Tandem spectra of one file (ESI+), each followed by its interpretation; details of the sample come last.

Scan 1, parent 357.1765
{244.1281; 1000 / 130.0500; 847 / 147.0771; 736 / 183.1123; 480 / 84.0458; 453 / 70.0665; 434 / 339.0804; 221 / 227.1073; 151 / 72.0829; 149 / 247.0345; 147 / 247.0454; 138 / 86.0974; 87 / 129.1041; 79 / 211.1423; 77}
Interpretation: C15H25N4O6+; most likely C15H24N4O6 as [M+H]+. No structure assigned. It comes off at 114 s.
Annotated peaks: 244.1281: C10H18N3O4+ | 227.1073: C13H13N3O+• | 183.1123: C9H15N2O2+ | 147.0771: C5H11N2O3+ | 130.0500: C5H8NO3+ | 86.0974: C5H12N+

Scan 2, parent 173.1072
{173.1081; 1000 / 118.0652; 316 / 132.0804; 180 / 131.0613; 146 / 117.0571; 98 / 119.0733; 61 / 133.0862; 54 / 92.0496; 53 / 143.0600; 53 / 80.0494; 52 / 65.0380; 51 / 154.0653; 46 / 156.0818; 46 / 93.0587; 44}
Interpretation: The ion is C11H13N2+. It comes off at 115 s.
Annotated peaks: 173.1081: precursor | 156.0818: C11H10N+ | 143.0600: C9H7N2+ | 132.0804: C9H10N+ | 131.0613: C8H7N2+ | 119.0733: C8H9N+• | 118.0652: C8H8N+ | 117.0571: C8H7N+• | 92.0496: C6H6N+ | 80.0494: C5H6N+ | 65.0380: C5H5+

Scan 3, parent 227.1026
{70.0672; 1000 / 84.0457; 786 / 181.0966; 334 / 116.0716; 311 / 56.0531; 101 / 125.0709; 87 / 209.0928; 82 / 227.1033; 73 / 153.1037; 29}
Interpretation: [M+H]+, C10H14N2O4, O=C1CCC(C(=O)N2CCCC2C(=O)O)N1, PyroGlu-Pro [level 2]. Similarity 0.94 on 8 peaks. It comes off at 117 s.
Annotated peaks: 227.1033: precursor | 209.0928: C10H13N2O3+ | 181.0966: C9H13N2O2+ | 125.0709: C6H9N2O+ | 116.0716: C5H10NO2+ | 84.0457: C4H6NO+

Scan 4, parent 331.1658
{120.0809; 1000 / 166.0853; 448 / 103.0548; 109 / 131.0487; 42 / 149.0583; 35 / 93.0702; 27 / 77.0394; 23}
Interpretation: The ion is C18H23N2O4+. It comes off at 118 s.
Annotated peaks: 166.0853: C9H12NO2+ | 131.0487: C9H7O+ | 120.0809: C8H10N+ | 103.0548: C8H7+
Structure candidates for C9H11NO2 [2M+H]+, most likely first: Phenylalanine, NC(Cc1ccccc1)C(=O)O: 0.30 | not listed: 0.70

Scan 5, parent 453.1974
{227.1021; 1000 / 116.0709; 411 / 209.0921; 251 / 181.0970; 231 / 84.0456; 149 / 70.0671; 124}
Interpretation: The ion is C20H29N4O8+. It comes off at 119 s.
Annotated peaks: 227.1021: C10H15N2O4+ | 209.0921: C10H13N2O3+ | 181.0970: C9H13N2O2+ | 116.0709: C5H10NO2+ | 84.0456: C4H6NO+

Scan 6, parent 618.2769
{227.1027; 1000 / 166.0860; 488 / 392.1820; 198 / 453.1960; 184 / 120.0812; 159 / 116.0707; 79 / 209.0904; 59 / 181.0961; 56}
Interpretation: C29H40N5O10+; most likely C29H39N5O10 as [M+H]+. No structure assigned. Likely class: Polypeptides. It comes off at 119 s.
Annotated peaks: 392.1820: C19H26N3O6+ | 227.1027: C10H15N2O4+ | 166.0860: C9H12NO2+ | 120.0812: C8H10N+ | 116.0707: C5H10NO2+
Structure candidates for C29H39N5O10 [M+H]+, most likely first: NC(CCC(=O)O)C(=O)N1CCCC1C(=O)N1CCCC1C(=O)NC(CCC(=O)O)C(=O)NC(Cc1ccccc1)C(=O)O (in silico): 0.17 | not listed: 0.83

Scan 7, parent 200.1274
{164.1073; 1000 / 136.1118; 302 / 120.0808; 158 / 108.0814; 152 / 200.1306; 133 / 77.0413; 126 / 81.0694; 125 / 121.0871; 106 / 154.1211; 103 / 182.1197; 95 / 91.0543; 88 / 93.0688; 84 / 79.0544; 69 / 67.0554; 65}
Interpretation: The ion is C10H18NO3+. It comes off at 119 s.
Annotated peaks: 200.1306: precursor | 164.1073: C10H14NO+ | 136.1118: C9H14N+ | 121.0871: C5H13O3+ | 120.0808: C8H10N+ | 108.0814: C7H10N+ | 93.0688: C7H9+ | 91.0543: C7H7+ | 81.0694: C6H9+ | 79.0544: C6H7+ | 67.0554: C5H7+

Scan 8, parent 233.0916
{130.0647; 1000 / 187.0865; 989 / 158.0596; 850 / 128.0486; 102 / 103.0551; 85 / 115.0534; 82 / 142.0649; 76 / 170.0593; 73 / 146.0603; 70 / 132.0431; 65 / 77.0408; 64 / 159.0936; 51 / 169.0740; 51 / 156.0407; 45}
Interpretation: C12H13N2O3+; most likely C12H12N2O3 as [M+H]+. No structure assigned. It comes off at 120 s.
Annotated peaks: 187.0865: C11H11N2O+ | 170.0593: C11H8NO+ | 158.0596: C10H8NO+ | 146.0603: C9H8NO+ | 142.0649: C10H8N+ | 130.0647: C9H8N+ | 128.0486: C9H6N+ | 115.0534: C9H7+ | 103.0551: C8H7+
Structure candidates for C12H12N2O3 [M+H]+, most likely first: 2-oxospiro[1H-indole-3,4'-pyrrolidine]-2'-carboxylic acid, O=C(O)C1CC2(CN1)C(=O)Nc1ccccc12: 0.46 | O=C(O)C1CCC2Nc3ccccc3C(=O)N21: 0.23 | not listed: 0.31

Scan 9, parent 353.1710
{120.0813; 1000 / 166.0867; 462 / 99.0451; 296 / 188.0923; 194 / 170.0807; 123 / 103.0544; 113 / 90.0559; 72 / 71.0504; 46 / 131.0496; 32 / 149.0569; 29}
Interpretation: C17H25N2O6+; most likely C17H24N2O6 as [M+H]+. No structure assigned. It comes off at 120 s.
Annotated peaks: 188.0923: C8H14NO4+ | 170.0807: C8H12NO3+ | 166.0867: C9H12NO2+ | 120.0813: C8H10N+ | 103.0544: C8H7+ | 99.0451: C5H7O2+ | 90.0559: C3H8NO2+ | 71.0504: C4H7O+

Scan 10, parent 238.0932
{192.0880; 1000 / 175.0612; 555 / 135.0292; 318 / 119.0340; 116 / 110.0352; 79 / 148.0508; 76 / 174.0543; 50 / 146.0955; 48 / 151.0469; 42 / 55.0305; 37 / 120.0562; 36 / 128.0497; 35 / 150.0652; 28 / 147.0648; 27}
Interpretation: C9H12N5O3+; most likely C9H11N5O3 as [M+H]+. No structure assigned. Likely class: Imidazopyrimidines. It comes off at 121 s.
Annotated peaks: 192.0880: C8H10N5O+ | 175.0612: C8H7N4O+ | 148.0508: C7H6N3O+ | 135.0292: C5H3N4O+ | 110.0352: C4H4N3O+
Structure candidates for C9H11N5O3 [M+H]+, most likely first: 2-[(6-oxo-1,7-dihydropurin-2-yl)amino]butanoic acid, CCC(Nc1nc2nc[nH]c2c(=O)[nH]1)C(=O)O: 0.45 | Sepiapterin, CC(O)C(=O)C1=Nc2c([nH]c(N)nc2=O)NC1: 0.10 | CC1(O)Nc2nc3nc[nH]c3c(=O)n2C1(C)O: 0.06 | not listed: 0.39

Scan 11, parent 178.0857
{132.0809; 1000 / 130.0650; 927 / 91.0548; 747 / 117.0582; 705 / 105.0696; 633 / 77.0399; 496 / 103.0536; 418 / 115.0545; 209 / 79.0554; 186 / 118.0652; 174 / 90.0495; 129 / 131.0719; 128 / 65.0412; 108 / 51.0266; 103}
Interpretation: The ion is C10H12NO2+. May be an in-source fragment. It comes off at 122 s.
Annotated peaks: 132.0809: C9H10N+ | 131.0719: C9H9N+• | 130.0650: C9H8N+ | 118.0652: C8H8N+ | 117.0582: C8H7N+• | 115.0545: C9H7+ | 105.0696: C8H9+ | 103.0536: C8H7+ | 91.0548: C7H7+ | 79.0554: C6H7+ | 77.0399: C6H5+

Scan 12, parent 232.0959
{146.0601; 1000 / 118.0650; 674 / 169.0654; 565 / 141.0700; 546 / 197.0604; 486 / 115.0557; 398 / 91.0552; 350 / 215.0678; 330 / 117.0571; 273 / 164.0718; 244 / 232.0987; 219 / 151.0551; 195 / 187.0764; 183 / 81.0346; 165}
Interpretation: The ion is C13H14NO3+. It comes off at 122 s.
Annotated peaks: 232.0987: precursor | 197.0604: C13H9O2+ | 187.0764: C12H11O2+ | 169.0654: C12H9O+ | 164.0718: C9H10NO2+ | 151.0551: C12H7+ | 146.0601: C9H8NO+ | 141.0700: C11H9+ | 118.0650: C8H8N+ | 117.0571: C8H7N+• | 91.0552: C7H7+ | 81.0346: C5H5O+

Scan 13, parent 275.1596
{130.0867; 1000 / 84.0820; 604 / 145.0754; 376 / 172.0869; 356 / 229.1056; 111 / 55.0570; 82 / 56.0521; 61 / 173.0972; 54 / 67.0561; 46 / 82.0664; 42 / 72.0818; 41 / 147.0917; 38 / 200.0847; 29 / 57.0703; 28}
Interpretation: C12H23N2O5+; most likely C12H22N2O5 as [M+H]+. No structure assigned. It comes off at 123 s.
Annotated peaks: 145.0754: C9H9N2+ | 130.0867: C6H12NO2+ | 84.0820: C5H10N+ | 82.0664: C5H8N+ | 72.0818: C4H10N+

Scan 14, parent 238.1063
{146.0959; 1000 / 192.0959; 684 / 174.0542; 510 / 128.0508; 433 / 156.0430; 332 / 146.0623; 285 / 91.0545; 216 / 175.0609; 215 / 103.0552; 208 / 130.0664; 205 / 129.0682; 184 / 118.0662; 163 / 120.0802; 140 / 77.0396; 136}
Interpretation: C12H16NO4+; most likely C12H15NO4 as [M+H]+. No structure assigned. It comes off at 124 s.
Annotated peaks: 174.0542: C10H8NO2+ | 156.0430: C7H8O4+• | 146.0959: C10H12N+ | 130.0664: C9H8N+ | 128.0508: C9H6N+ | 120.0802: C8H10N+ | 118.0662: C8H8N+ | 103.0552: C8H7+ | 91.0545: C7H7+ | 77.0396: C6H5+

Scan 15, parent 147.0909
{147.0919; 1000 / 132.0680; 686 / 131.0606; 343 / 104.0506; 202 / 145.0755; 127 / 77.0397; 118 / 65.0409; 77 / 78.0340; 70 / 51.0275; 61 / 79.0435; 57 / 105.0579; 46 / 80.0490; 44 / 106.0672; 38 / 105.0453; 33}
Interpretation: The ion is C9H11N2+. It comes off at 125 s.
Annotated peaks: 147.0919: precursor | 132.0680: C8H8N2+• | 131.0606: C8H7N2+ | 105.0453: C6H5N2+ | 104.0506: C7H6N+ | 80.0490: C5H6N+ | 78.0340: C5H4N+ | 77.0397: C6H5+

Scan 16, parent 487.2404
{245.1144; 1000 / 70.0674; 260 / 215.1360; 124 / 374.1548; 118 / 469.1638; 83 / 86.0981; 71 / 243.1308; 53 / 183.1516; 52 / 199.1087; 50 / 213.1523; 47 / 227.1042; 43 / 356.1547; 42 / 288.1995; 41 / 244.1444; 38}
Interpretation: C21H35N4O9+; most likely C21H34N4O9 as [M+H]+. No structure assigned. Likely class: Polypeptides. It comes off at 127 s.
Annotated peaks: 374.1548: C15H24N3O8+ | 245.1144: C10H17N2O5+ | 243.1308: C6H19N4O6+ | 227.1042: C10H15N2O4+ | 199.1087: C9H15N2O3+
Structure candidates for C21H34N4O9 [M+H]+, most likely first: CC(C)CC(N)C(=O)NC(CCC(=O)O)C(=O)N1CCCC1C(=O)NC(CCC(=O)O)C(=O)O (in silico): 0.07 | CCC(C)C(N)C(=O)NC(CCC(=O)O)C(=O)N1CCCC1C(=O)NC(CCC(=O)O)C(=O)O (in silico): 0.05 | not listed: 0.88

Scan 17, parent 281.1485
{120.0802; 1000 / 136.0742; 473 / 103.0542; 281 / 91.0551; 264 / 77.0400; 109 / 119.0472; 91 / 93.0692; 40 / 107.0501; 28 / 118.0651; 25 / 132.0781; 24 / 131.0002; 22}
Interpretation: C14H21N2O4+; most likely C14H20N2O4 as [M+H]+. No structure assigned. It comes off at 127 s.
Annotated peaks: 120.0802: C8H10N+ | 103.0542: C8H7+ | 93.0692: C7H9+ | 91.0551: C7H7+

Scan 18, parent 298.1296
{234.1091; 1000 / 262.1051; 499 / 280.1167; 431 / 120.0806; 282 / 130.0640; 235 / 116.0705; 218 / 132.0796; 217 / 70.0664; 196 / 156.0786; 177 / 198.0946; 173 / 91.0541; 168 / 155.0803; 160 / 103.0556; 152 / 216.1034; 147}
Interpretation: C14H20NO6+; most likely C14H19NO6 as [M+H]+. No structure assigned. It comes off at 128 s.
Annotated peaks: 280.1167: C14H18NO5+ | 216.1034: C13H14NO2+ | 120.0806: C8H10N+ | 116.0705: C5H10NO2+ | 91.0541: C7H7+
Structure candidates for C14H19NO6 [M+H]+, most likely first: O=C(O)C(Cc1ccccc1)NCC1(O)OCC(O)C1O: 0.24 | O=C(O)C(Cc1ccccc1)NCC(=O)C(O)C(O)CO: 0.19 | not listed: 0.57

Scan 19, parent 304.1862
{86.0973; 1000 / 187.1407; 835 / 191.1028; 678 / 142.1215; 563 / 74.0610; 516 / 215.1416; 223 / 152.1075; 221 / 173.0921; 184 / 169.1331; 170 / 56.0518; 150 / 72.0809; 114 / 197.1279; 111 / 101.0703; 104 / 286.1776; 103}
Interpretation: C13H26N3O5+; most likely C13H25N3O5 as [M+H]+. No structure assigned. It comes off at 128 s.
Annotated peaks: 286.1776: C13H24N3O4+ | 215.1416: C13H17N3+• | 197.1279: C10H17N2O2+ | 191.1028: C7H15N2O4+ | 173.0921: C7H13N2O3+ | 169.1331: C9H17N2O+ | 152.1075: C9H14NO+ | 101.0703: C4H9N2O+ | 86.0973: C5H12N+ | 74.0610: C3H8NO+ | 72.0809: C4H10N+
Structure candidates for C13H25N3O5 [M+H]+, most likely first: Ile-Thr-Ala, CCC(C)C(N)C(=O)NC(C(=O)NC(C)C(=O)O)C(C)O: 0.45 | Leu-Thr-Ala, CC(C)CC(N)C(=O)NC(C(=O)NC(C)C(=O)O)C(C)O: 0.06 | not listed: 0.49

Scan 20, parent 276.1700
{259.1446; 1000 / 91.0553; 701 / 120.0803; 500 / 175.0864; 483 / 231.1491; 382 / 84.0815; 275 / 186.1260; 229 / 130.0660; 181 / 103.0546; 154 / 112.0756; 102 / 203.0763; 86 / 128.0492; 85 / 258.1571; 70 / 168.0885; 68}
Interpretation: C15H22N3O2+; most likely C15H21N3O2 as [M+H]+. No structure assigned. Likely class: Carboxylic acids and derivatives. It comes off at 129 s.
Annotated peaks: 259.1446: C15H19N2O2+ | 231.1491: C14H19N2O+ | 175.0864: C10H11N2O+ | 130.0660: C9H8N+ | 128.0492: C9H6N+ | 120.0803: C8H10N+ | 112.0756: C6H10NO+ | 103.0546: C8H7+ | 91.0553: C7H7+ | 84.0815: C5H10N+
Structure candidates for C15H21N3O2 [M+H]+, most likely first: 3-(4-aminobutyl)-6-benzylpiperazine-2,5-dione, NCCCCC1NC(=O)C(Cc2ccccc2)NC1=O: 0.17 | CC(C)(N)CC1NC(=O)C(Cc2ccccc2)NC1=O (in silico): 0.05 | not listed: 0.78

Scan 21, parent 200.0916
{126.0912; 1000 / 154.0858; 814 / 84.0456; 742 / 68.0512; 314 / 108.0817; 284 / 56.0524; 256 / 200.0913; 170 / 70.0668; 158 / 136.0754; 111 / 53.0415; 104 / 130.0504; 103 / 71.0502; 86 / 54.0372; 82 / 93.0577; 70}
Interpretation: The ion is C9H14NO4+. It comes off at 130 s.
Annotated peaks: 200.0913: precursor | 154.0858: C8H12NO2+ | 136.0754: C8H10NO+ | 130.0504: C5H8NO3+ | 126.0912: C7H12NO+ | 108.0817: C7H10N+ | 84.0456: C4H6NO+ | 71.0502: C4H7O+

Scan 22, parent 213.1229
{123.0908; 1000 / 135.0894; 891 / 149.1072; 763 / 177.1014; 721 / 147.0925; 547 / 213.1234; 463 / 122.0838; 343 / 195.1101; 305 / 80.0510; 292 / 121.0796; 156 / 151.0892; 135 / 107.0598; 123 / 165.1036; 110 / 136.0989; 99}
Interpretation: The ion is C10H17N2O3+. It comes off at 130 s.
Annotated peaks: 213.1234: precursor | 177.1014: C10H13N2O+ | 165.1036: C9H13N2O+ | 149.1072: C9H13N2+ | 147.0925: C9H11N2+ | 123.0908: C7H11N2+ | 122.0838: C7H10N2+• | 107.0598: C6H7N2+

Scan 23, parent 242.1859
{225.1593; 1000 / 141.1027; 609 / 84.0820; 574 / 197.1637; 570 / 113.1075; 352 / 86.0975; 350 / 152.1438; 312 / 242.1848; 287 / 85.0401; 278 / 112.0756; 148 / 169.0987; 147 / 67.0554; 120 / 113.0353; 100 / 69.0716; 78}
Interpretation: C12H24N3O2+; most likely C12H23N3O2 as [M+H]+. No structure assigned. It comes off at 130 s.
Annotated peaks: 242.1848: precursor | 225.1593: C12H21N2O2+ | 197.1637: C11H21N2O+ | 152.1438: C10H18N+ | 141.1027: C7H13N2O+ | 113.1075: C6H13N2+ | 113.0353: C4H5N2O2+ | 112.0756: C6H10NO+ | 86.0975: C5H12N+ | 85.0401: C3H5N2O+ | 84.0820: C5H10N+ | 67.0554: C5H7+
Structure candidates for C12H23N3O2 [M+H]+, most likely first: 3-(4-aminobutyl)-6-(2-methylpropyl)piperazine-2,5-dione, CC(C)CC1NC(=O)C(CCCCN)NC1=O: 0.40 | 3-(4-aminobutyl)-6-[(2S)-butan-2-yl]piperazine-2,5-dione, CCC(C)C1NC(=O)C(CCCCN)NC1=O (in silico): 0.10 | not listed: 0.50

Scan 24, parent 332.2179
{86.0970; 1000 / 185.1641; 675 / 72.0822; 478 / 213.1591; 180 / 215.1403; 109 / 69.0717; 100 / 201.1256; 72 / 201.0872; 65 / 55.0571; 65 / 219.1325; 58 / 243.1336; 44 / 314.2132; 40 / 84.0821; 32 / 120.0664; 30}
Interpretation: C15H30N3O5+; most likely C15H29N3O5 as [M+H]+. No structure assigned. It comes off at 132 s.
Annotated peaks: 243.1336: C11H19N2O4+ | 215.1403: C10H19N2O3+ | 213.1591: C11H21N2O2+ | 201.0872: C8H13N2O4+ | 185.1641: C10H21N2O+ | 86.0970: C5H12N+
Structure candidates for C15H29N3O5 [M+H]+, most likely first: Leu-Val-Thr, CC(C)CC(N)C(=O)NC(C(=O)NC(C(=O)O)C(C)O)C(C)C: 0.09 | Val-Leu-Thr, CC(C)CC(NC(=O)C(N)C(C)C)C(=O)NC(C(=O)O)C(C)O: 0.05 | Ile-Val-Thr, CCC(C)C(N)C(=O)NC(C(=O)NC(C(=O)O)C(C)O)C(C)C: 0.04 | not listed: 0.82

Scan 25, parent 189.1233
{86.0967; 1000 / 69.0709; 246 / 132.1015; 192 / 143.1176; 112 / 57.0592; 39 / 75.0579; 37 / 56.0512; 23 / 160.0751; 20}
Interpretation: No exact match. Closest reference: Gly-Val, CC(C)C(NC(=O)CN)C(=O)O ([M+H]+ 175.1077), shifted by +14.0157 (+CH2). (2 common, 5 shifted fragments) That gives C8H16N2O3 ([M+H]+). Reads as one more CH2 (methylated form or homolog). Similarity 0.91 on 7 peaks. It comes off at 134 s.
Annotated peaks: 143.1176: C7H15N2O+ | 132.1015: C6H14NO2+ | 86.0967: C5H12N+ | 69.0709: C5H9+

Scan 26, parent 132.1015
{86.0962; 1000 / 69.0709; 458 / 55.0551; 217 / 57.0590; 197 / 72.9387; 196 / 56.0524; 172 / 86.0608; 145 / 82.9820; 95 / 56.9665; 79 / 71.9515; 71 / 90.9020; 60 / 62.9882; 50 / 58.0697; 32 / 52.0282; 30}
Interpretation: The ion is C6H14NO2+. May be an in-source fragment. It comes off at 135 s.
Annotated peaks: 86.0962: C5H12N+ | 86.0608: C4H8NO+ | 69.0709: C5H9+ | 55.0551: C4H7+

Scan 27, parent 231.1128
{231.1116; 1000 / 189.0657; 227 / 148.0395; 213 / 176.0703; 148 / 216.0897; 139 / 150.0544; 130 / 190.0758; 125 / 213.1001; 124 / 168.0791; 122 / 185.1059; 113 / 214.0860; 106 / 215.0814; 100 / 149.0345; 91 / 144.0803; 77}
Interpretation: C13H15N2O2+; most likely C13H14N2O2 as [M+H]+. No structure assigned. It comes off at 135 s.
Annotated peaks: 231.1116: precursor | 216.0897: C12H12N2O2+• | 215.0814: C12H11N2O2+ | 214.0860: C13H12NO2+ | 189.0657: C10H9N2O2+ | 176.0703: C10H10NO2+ | 150.0544: C8H8NO2+ | 149.0345: C7H5N2O2+ | 148.0395: C8H6NO2+ | 144.0803: C10H10N+

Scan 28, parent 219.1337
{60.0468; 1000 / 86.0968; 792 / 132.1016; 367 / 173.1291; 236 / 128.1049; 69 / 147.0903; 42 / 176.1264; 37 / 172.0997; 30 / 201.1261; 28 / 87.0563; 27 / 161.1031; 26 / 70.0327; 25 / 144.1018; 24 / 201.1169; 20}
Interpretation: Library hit: Serylleucine; C9H18N2O4; [M+H]+; CC(C)CC(NC(=O)C(N)CO)C(=O)O. Stereochemistry is not determined. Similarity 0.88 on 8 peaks. It comes off at 136 s.
Annotated peaks: 173.1291: C8H17N2O2+ | 132.1016: C6H14NO2+ | 87.0563: C3H7N2O+ | 86.0968: C5H12N+

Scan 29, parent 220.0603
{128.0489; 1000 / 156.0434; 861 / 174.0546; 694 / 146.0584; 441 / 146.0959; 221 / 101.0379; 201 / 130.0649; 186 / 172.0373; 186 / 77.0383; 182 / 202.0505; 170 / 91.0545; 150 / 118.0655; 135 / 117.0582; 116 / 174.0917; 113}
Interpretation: C11H10NO4+; most likely C11H9NO4 as [M+H]+. No structure assigned. It comes off at 138 s.
Annotated peaks: 202.0505: C11H8NO3+ | 174.0546: C10H8NO2+ | 130.0649: C9H8N+ | 128.0489: C9H6N+ | 118.0655: C8H8N+ | 117.0582: C8H7N+• | 101.0379: C8H5+ | 91.0545: C7H7+ | 77.0383: C6H5+

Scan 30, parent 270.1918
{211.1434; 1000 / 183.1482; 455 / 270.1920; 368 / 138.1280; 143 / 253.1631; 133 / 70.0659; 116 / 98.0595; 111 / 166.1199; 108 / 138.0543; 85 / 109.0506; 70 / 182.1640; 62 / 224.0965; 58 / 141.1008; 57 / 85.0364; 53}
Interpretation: C12H24N5O2+; most likely C12H23N5O2 as [M+H]+. No structure assigned. Likely class: Carboxylic acids and derivatives. It comes off at 138 s.
Annotated peaks: 270.1920: precursor | 211.1434: C11H19N2O2+ | 138.1280: C9H16N+ | 138.0543: C7H8NO2+ | 109.0506: C4H5N4+ | 98.0595: C5H8NO+ | 70.0659: C4H8N+
Structure candidates for C12H23N5O2 [M+H]+, most likely first: cyclo(L-Leu-Arg), CC(C)CC1NC(=O)C(CCCNC(=N)N)NC1=O: 0.36 | CCC(C)C1NC(=O)C(CCCNC(=N)N)NC1=O (in silico): 0.08 | not listed: 0.56

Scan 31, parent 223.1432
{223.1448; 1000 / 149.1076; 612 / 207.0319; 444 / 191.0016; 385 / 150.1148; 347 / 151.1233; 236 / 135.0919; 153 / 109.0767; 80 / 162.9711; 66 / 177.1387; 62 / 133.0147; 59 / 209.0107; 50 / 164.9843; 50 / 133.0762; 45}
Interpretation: The ion is C12H19N2O2+. It comes off at 139 s.
Annotated peaks: 223.1448: precursor | 177.1387: C11H17N2+ | 151.1233: C9H15N2+ | 150.1148: C9H14N2+• | 149.1076: C9H13N2+ | 135.0919: C8H11N2+ | 133.0762: C8H9N2+ | 109.0767: C6H9N2+

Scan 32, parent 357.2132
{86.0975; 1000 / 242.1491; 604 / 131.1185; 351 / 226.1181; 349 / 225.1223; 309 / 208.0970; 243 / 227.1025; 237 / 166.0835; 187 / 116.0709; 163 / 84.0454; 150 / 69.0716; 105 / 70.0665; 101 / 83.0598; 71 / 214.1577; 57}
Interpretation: C16H29N4O5+; most likely C16H28N4O5 as [M+H]+. No structure assigned. It comes off at 139 s.
Annotated peaks: 242.1491: C11H20N3O3+ | 227.1025: C10H15N2O4+ | 226.1181: C10H16N3O3+ | 225.1223: C11H17N2O3+ | 214.1577: C15H20N+ | 208.0970: C11H14NO3+ | 131.1185: C6H15N2O+ | 116.0709: C5H10NO2+ | 86.0975: C5H12N+ | 84.0454: C4H6NO+ | 83.0598: C4H7N2+
Structure candidates for C16H28N4O5 [M+H]+, most likely first: Ile-Gln-Pro, CCC(C)C(N)C(=O)NC(CCC(N)=O)C(=O)N1CCCC1C(=O)O: 0.29 | Leu-Gln-Pro, CC(C)CC(N)C(=O)NC(CCC(N)=O)C(=O)N1CCCC1C(=O)O: 0.06 | not listed: 0.65

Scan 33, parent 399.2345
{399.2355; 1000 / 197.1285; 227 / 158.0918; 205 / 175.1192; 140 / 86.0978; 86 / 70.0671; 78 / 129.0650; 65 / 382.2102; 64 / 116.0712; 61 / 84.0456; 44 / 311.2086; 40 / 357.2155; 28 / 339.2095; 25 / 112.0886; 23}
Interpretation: The ion is C17H31N6O5+. It comes off at 139 s.
Annotated peaks: 399.2355: precursor | 382.2102: C17H28N5O5+ | 357.2155: C16H29N4O5+ | 311.2086: C15H27N4O3+ | 197.1285: C10H17N2O2+ | 175.1192: C6H15N4O2+ | 158.0918: C6H12N3O2+ | 116.0712: C5H10NO2+ | 84.0456: C4H6NO+

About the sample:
Source given for the study: vinegar
Acquired on: Agilent 5977B,  TripleTOF5600
Run details: material: commercial vinegar
Study: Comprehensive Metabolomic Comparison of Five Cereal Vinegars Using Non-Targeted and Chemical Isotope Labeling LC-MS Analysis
Tags: GC-MS, LC-MS
MassIVE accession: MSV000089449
